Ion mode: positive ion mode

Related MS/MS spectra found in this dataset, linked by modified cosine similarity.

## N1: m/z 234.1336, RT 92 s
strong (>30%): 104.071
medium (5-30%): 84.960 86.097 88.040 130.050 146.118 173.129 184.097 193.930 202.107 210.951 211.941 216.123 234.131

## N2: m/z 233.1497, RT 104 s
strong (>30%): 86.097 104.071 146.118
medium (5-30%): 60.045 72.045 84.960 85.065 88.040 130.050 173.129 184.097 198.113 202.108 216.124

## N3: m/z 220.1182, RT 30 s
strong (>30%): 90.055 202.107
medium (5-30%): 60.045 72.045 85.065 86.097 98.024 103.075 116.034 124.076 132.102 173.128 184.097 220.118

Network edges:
N1 vs N3: delta m/z 14.015, +CH2
N1 vs N2: delta m/z 0.984, +O -HN

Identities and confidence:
N3: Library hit: pantothenic acid; C9H17NO5; [M+H]+; CC(C)(CO)C(O)C(=O)NCCC(=O)O. Belongs to Organic oxygen compounds / Organooxygen compounds.
N1: analog of N3 with +CH2: C10H19NO5 as [M+H]+ (level 3). Suggests one more CH2 (methylated form or homolog).
N2: Ion formula C10H21N2O4+; adduct and structure open.
